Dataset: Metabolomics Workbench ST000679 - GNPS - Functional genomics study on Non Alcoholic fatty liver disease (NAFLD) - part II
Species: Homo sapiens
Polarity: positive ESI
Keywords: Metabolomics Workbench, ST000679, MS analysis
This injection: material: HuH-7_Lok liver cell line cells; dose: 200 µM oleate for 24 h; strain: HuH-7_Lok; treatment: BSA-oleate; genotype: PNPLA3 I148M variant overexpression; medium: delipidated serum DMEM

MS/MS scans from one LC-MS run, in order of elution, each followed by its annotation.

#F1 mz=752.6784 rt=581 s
453.3938 (16, C28H53O4+), 467.4069 (4, C29H55O4+), 479.4062 (14, C30H55O4+), 481.4269 (13, C30H57O4+), 493.4244 (7, C31H57O4+), 495.4386 (4, C31H59O4+), 507.4403 (14, C32H59O4+), 509.4573 (8, C32H61O4+), 521.4560 (10, C33H61O4+), 535.4711 (13, C34H63O4+), 549.4887 (8, C35H65O4+), 577.5161 (5, C37H69O4+), 717.6748 (5), 752.6757 (100, precursor)
Interpretation: Level 3: TG 43:1 | C46H86O6 | [M+NH4]+.

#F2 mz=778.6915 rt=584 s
479.4089 (27, C30H55O4+), 493.4239 (6, C31H57O4+), 507.4398 (17, C32H59O4+), 521.4561 (7, C33H61O4+), 522.5223 (10, C34H68NO2+), 533.4554 (8, C34H61O4+), 535.4721 (11, C34H63O4+), 547.4685 (6, C35H63O4+), 549.4870 (4, C35H65O4+), 561.4813 (7), 575.5023 (4, C37H67O4+), 603.5327 (7, C39H71O4+), 743.6180 (9), 778.6925 (100, precursor)
Interpretation: Ion formula C48H92NO6+; adduct and structure open. Class: Glycerolipids.

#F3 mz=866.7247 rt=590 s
313.2759 (8), 451.3760 (8, C28H51O4+), 467.3723 (10, C28H51O5+), 521.4537 (43, C33H61O4+), 549.4892 (19, C35H65O4+), 551.5021 (100, C35H67O4+), 565.4837 (12, C35H65O5+), 575.4999 (51, C37H67O4+), 577.5196 (20, C37H69O4+), 579.5262 (7), 593.5129 (90, C37H69O5+), 621.4813 (6), 623.4998 (11, C41H67O4+), 849.7572 (36)
Interpretation: C55H96NO6+; most likely C55H92O6 as [M+NH4]+. No structure assigned. Class: Glycerolipids.

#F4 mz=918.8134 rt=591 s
339.2889 (3), 477.3925 (6, C30H53O4+), 493.3864 (7, C30H53O5+), 577.5175 (4, C37H69O4+), 591.4977 (5, C37H67O5+), 601.5181 (25, C39H69O4+), 603.5337 (62, C39H71O4+), 605.5463 (2), 617.5226 (2), 619.5283 (100, C39H71O5+), 631.5654 (3), 883.7751 (13, C57H103O6+), 901.7868 (25, C57H105O7+), 918.8099 (88, precursor)
Interpretation: Ion formula C57H108NO7+; adduct and structure open. Class: Glycerolipids.

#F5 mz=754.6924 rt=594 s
453.3946 (1), 467.4063 (4, C29H55O4+), 481.4245 (42, C30H57O4+), 495.4398 (31, C31H59O4+), 509.4554 (56, C32H61O4+), 523.4721 (22, C33H63O4+), 537.4860 (23, C34H65O4+), 551.5025 (6, C35H67O4+), 754.6921 (100, precursor)
Interpretation: [M+NH4]+ of TG 43:0, C46H88O6 (rule-based lipid annotation).

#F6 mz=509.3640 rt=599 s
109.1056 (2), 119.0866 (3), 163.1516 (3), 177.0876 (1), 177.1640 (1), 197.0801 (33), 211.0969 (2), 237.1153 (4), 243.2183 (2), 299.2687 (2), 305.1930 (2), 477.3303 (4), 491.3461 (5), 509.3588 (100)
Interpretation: No confident match or formula.

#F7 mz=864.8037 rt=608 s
59.0623 (8), 88.1128 (100, C5H14N+), 197.0809 (10, C10H13O4+), 521.4553 (6, C33H61O4+), 522.4515 (4, C32H60NO4+), 549.4801 (7), 550.4879 (5), 551.4985 (81), 577.5201 (54, C37H69O4+), 579.5349 (31, C37H71O4+), 591.4998 (10), 804.7592 (5), 846.6793 (5), 847.7365 (18)
Interpretation: Level 4: C54H106NO6+.

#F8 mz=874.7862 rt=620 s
237.2211 (4), 265.2522 (7, C18H33O+), 339.2895 (6, C21H39O3+), 573.6711 (3), 575.5010 (100, C37H67O4+), 576.5077 (5), 576.8876 (5), 577.0776 (7), 577.4364 (23), 577.5005 (4), 603.5323 (73, C39H71O4+), 857.7584 (28, C55H101O6+), 871.9929 (5), 874.7842 (54, precursor)
Interpretation: Ion formula C55H104NO6+; adduct and structure open. Class: Glycerolipids.

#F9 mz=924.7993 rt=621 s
203.1794 (5, C15H23+), 269.2263 (5, C20H29+), 287.2372 (8, C20H31O+), 339.2891 (10, C21H39O3+), 549.4862 (3, C35H65O4+), 577.5178 (7, C37H69O4+), 601.5159 (7, C39H69O4+), 603.5335 (59, C39H71O4+), 625.5179 (47, C41H69O4+), 627.5344 (4, C41H71O4+), 651.5345 (7, C43H71O4+), 653.5453 (3), 907.7741 (24, C59H103O6+), 924.7991 (100, precursor)
Interpretation: [M+NH4]+ of TG 56:6, C59H102O6 (rule-based lipid annotation).

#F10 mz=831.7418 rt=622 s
549.4881 (41, C35H65O4+), 551.5041 (2), 575.5016 (9, C37H67O4+), 577.5196 (11, C37H69O4+), 603.5350 (13, C39H71O4+), 813.7300 (3, C53H97O5+), 831.7449 (100, precursor)
Interpretation: C53H99O6+; most likely C53H98O6 as [M+H]+. No structure assigned. Class: Glycerolipids.

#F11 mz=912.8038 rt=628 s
275.2357 (1, C19H31O+), 287.2362 (1, C20H31O+), 339.2883 (3, C21H39O3+), 577.5165 (5, C37H69O4+), 589.5174 (9, C38H69O4+), 591.5338 (11, C38H71O4+), 603.5345 (23, C39H71O4+), 613.5189 (18, C40H69O4+), 625.5179 (3, C41H69O4+), 627.5342 (2, C41H71O4+), 639.5359 (2, C42H71O4+), 894.8591 (8), 895.7753 (9, C58H103O6+), 912.8018 (100, precursor)
Interpretation: triacylglycerol; TG 55:5; C58H102O6; [M+NH4]+.

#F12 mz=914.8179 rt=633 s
264.2699 (1, C18H34N+), 339.2909 (2, C21H39O3+), 577.5151 (3, C37H69O4+), 589.5147 (4), 591.5363 (2, C38H71O4+), 601.5167 (2, C39H69O4+), 603.5330 (14, C39H71O4+), 615.5338 (25, C40H71O4+), 617.5529 (2, C40H73O4+), 629.5473 (3, C41H73O4+), 641.5511 (3, C42H73O4+), 896.8717 (15), 897.7933 (5, C58H105O6+), 914.8180 (100, precursor)
Interpretation: Lipid: TG 55:4 (C58H104O6, [M+NH4]+).

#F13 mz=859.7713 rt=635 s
577.5178 (65, C37H69O4+), 603.5358 (21, C39H71O4+), 841.7699 (2), 859.7762 (100, precursor)
Interpretation: C55H103O6+; most likely C55H102O6 as [M+H]+. No structure assigned. Class: Glycerolipids.

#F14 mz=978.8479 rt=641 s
313.2540 (1, C22H33O+), 339.2853 (2), 603.5345 (6, C39H71O4+), 605.5465 (4, C39H73O4+), 627.5341 (2, C41H71O4+), 629.5490 (2, C41H73O4+), 631.5656 (13, C41H75O4+), 651.5309 (5, C43H71O4+), 655.5656 (8, C43H75O4+), 657.5760 (3), 677.5502 (2, C45H73O4+), 679.5646 (16, C45H75O4+), 961.8212 (12, C63H109O6+), 978.8473 (100, precursor)
Interpretation: [M+NH4]+ of TG 60:7, C63H108O6 (rule-based lipid annotation). Only the total of carbons and double bonds is known.

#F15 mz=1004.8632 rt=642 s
339.2812 (2), 603.5304 (4, C39H71O4+), 625.5178 (1, C41H69O4+), 627.5329 (1, C41H71O4+), 629.5478 (2, C41H73O4+), 631.5626 (8, C41H75O4+), 659.5926 (1, C43H79O4+), 677.5481 (4, C45H73O4+), 679.5656 (2, C45H75O4+), 681.5820 (3, C45H77O4+), 683.5958 (3, C45H79O4+), 705.5807 (11, C47H77O4+), 987.8351 (11, C65H111O6+), 1004.8628 (100, precursor)
Interpretation: triacylglycerol; TG 62:8; C65H110O6; [M+NH4]+.

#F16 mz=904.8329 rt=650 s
265.2528 (5, C18H33O+), 549.4884 (4), 577.5168 (62, C37H69O4+), 579.5306 (7, C37H71O4+), 603.5323 (62, C39H71O4+), 604.5439 (7), 605.5473 (100, C39H73O4+), 607.1583 (3), 607.5384 (4), 631.5634 (51, C41H75O4+), 633.5832 (5, C41H77O4+), 887.8061 (21, C57H107O6+), 901.9429 (5), 904.8307 (71, precursor)
Interpretation: triacylglycerol; TG 54:2; C57H106O6; [M+NH4]+.

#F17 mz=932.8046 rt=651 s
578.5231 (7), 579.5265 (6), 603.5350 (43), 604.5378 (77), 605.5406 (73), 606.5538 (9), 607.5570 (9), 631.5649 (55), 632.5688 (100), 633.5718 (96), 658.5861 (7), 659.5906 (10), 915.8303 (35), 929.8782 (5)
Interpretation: Unknown.

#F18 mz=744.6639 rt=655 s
147.1189 (3), 163.1430 (2), 203.1886 (2), 243.2084 (4), 257.2229 (3), 369.3510 (100, C27H45+), 603.5326 (66), 629.5319 (3), 744.6681 (43, precursor)
Interpretation: Lipid: CE 24:5 (C51H82O2, [M+NH4]+).

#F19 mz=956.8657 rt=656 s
577.5192 (15, C37H69O4+), 601.5197 (7, C39H69O4+), 603.5339 (18, C39H71O4+), 605.5499 (16, C39H73O4+), 629.5508 (21, C41H73O4+), 631.5659 (24, C41H75O4+), 633.5826 (12, C41H77O4+), 655.5663 (13, C43H75O4+), 657.5811 (50, C43H77O4+), 659.5975 (10, C43H79O4+), 683.5970 (17, C45H79O4+), 921.8279 (5, C61H109O5+), 939.8389 (24, C61H111O6+), 956.8632 (100, precursor)
Interpretation: Lipid: TG 58:4 (C61H110O6, [M+NH4]+).

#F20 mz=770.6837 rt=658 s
147.1135 (3), 149.1310 (3), 161.1355 (2), 163.1448 (3), 184.0742 (2), 243.2098 (3), 257.2295 (2), 273.2557 (4), 369.3518 (100, C27H45+), 627.5486 (6, C45H71O+), 629.5488 (42, C44H71NO+•), 770.6801 (69, precursor)
Interpretation: Ion formula C53H88NO2+; adduct and structure open. Class: Steroids and steroid derivatives.

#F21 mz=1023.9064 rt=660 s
603.5176 (1), 604.5438 (2, C42H70NO+), 724.6220 (1, C47H82NO4+), 937.8046 (2, C60H107NO6+•), 938.7941 (4), 938.8296 (13, C64H108NO3+), 963.7754 (1), 963.8314 (3, C63H111O6+), 963.8550 (3, C63H113NO5+•), 965.8140 (2), 965.8493 (4, C63H113O6+), 1006.8537 (2), 1006.8945 (1), 1023.9030 (100, precursor)
Interpretation: Ion formula C65H119N2O6+; adduct and structure open. This ion alone may not settle the call.

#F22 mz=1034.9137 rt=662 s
577.5197 (1, C37H69O4+), 603.5343 (9, C39H71O4+), 605.5519 (1, C39H73O4+), 631.5638 (1, C41H75O4+), 651.5332 (1, C43H71O4+), 659.5944 (2, C43H79O4+), 679.5641 (1, C45H75O4+), 687.6320 (1), 707.5975 (2, C47H79O4+), 735.6287 (19, C49H83O4+), 761.6429 (2, C51H85O4+), 999.8703 (1, C67H115O5+), 1017.8870 (14, C67H117O6+), 1034.9114 (100, precursor)
Interpretation: Tentative composition C67H120NO6+.

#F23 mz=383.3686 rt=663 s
95.0862 (4, C7H11+), 121.1011 (3, C9H13+), 147.1156 (4), 149.1332 (3, C11H17+), 161.1322 (3, C12H17+), 163.1474 (3, C12H19+), 175.1477 (5, C13H19+), 189.1633 (6, C14H21+), 229.1956 (4, C17H25+), 271.2413 (4, C20H31+), 287.2733 (6, C21H35+), 301.2890 (35, C22H37+), 313.2896 (19, C23H37+), 383.3673 (100, precursor)
Interpretation: Ion formula C28H47+; adduct and structure open. Class: Steroids and steroid derivatives.

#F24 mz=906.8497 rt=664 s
549.4868 (6, C35H65O4+), 551.5026 (5, C35H67O4+), 577.5185 (47, C37H69O4+), 578.5219 (2), 579.5330 (28, C37H71O4+), 605.5489 (75, C39H73O4+), 606.5516 (5), 607.5636 (73, C39H75O4+), 633.5802 (53, C41H77O4+), 635.5959 (7, C41H79O4+), 661.6110 (5, C43H81O4+), 889.8194 (4, C57H109O6+), 903.9524 (2), 906.8466 (100, precursor)
Interpretation: Level 3: TG 54:1 | C57H108O6 | [M+NH4]+.

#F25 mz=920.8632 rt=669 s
549.4880 (7, C35H65O4+), 551.5035 (2, C35H67O4+), 577.5184 (18, C37H69O4+), 591.5314 (5, C38H71O4+), 593.5471 (4, C38H73O4+), 605.5487 (6, C39H73O4+), 607.5661 (3, C39H75O4+), 619.5650 (10, C40H75O4+), 621.5808 (32, C40H77O4+), 633.5791 (5, C41H77O4+), 647.5964 (23, C42H79O4+), 649.6169 (3), 675.6297 (5, C44H83O4+), 920.8621 (100, precursor)
Interpretation: [M+NH4]+ of TG 55:1, C58H110O6 (rule-based lipid annotation). Only the total of carbons and double bonds is known.

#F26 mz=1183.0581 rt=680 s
601.5159 (19), 603.5328 (27), 865.7642 (2), 883.7735 (59, C57H103O6+), 900.7916 (1), 1166.0265 (4, C75H137O8+), 1183.0555 (100, precursor)
Interpretation: C75H140NO8+; most likely C75H136O8 as [M+NH4]+. No structure assigned. Class: Glycerolipids.

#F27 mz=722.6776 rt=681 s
291.2329 (2), 369.3506 (100, C27H45+), 607.5574 (3), 705.4798 (10), 705.6565 (2), 722.6817 (41, precursor)
Interpretation: [M+NH4]+ of CE 22:2, C49H84O2 (rule-based lipid annotation). The chain is known only by its carbons and double bonds.

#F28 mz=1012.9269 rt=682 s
601.5195 (7, C39H69O4+), 603.5346 (6, C39H71O4+), 629.5496 (10, C41H73O4+), 657.5823 (1, C43H77O4+), 661.6118 (2, C43H81O4+), 685.6125 (2, C45H81O4+), 687.6281 (13, C45H83O4+), 689.6451 (1, C45H85O4+), 713.6440 (22, C47H85O4+), 715.6606 (10, C47H87O4+), 739.6634 (2, C49H87O4+), 977.8929 (1, C65H117O5+), 995.8998 (8, C65H119O6+), 1012.9273 (100, precursor)
Interpretation: Lipid: TG 62:4 (C65H118O6, [M+NH4]+).

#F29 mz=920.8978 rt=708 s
575.4881 (3), 577.5162 (20), 605.5150 (3), 605.5575 (5), 621.5695 (7), 621.6183 (58, C41H81O3+), 647.6362 (100, C43H83O3+), 649.5750 (4), 649.6202 (4), 649.6556 (6), 675.6532 (6), 860.7421 (3), 903.8544 (3), 903.8760 (6, C59H115O5+)
Interpretation: Tentative composition C59H118NO5+.

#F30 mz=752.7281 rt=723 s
369.3510 (100, C27H45+), 752.7292 (33, precursor)
Interpretation: Lipid: CE 24:1 (C51H90O2, [M+NH4]+).

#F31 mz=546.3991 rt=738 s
89.0590 (2), 121.0628 (2), 133.0855 (3), 165.0910 (2, C10H13O2+), 177.1149 (2), 209.1141 (1), 247.2056 (3, C17H27O+), 268.0958 (1), 273.2222 (1, C19H29O+), 291.2297 (6), 335.2595 (2), 403.2307 (8, C20H35O8+), 529.3705 (31, C29H53O8+), 546.4015 (100, precursor)
Interpretation: C29H56NO8+; most likely C29H52O8 as [M+NH4]+. No structure assigned. Class: Benzene and substituted derivatives.
Ranked candidates for C29H52O8 [M+NH4]+: CCCCCCC(C)(C)c1ccc(OCCOCCOCCOCCOCCOCCOCCO)cc1, p=16%; CCCCCCCCCc1ccc(OCCOCCOCCOCCOCCOCCOCCO)cc1, p=15%; CCC(C)CCC(CC)c1ccc(OCCOCCOCCOCCOCCOCCOCCO)cc1, p=5%; CC(C)CCCCCCc1ccc(OCCOCCOCCOCCOCCOCCOCCO)cc1, p=4%; other, p=60%
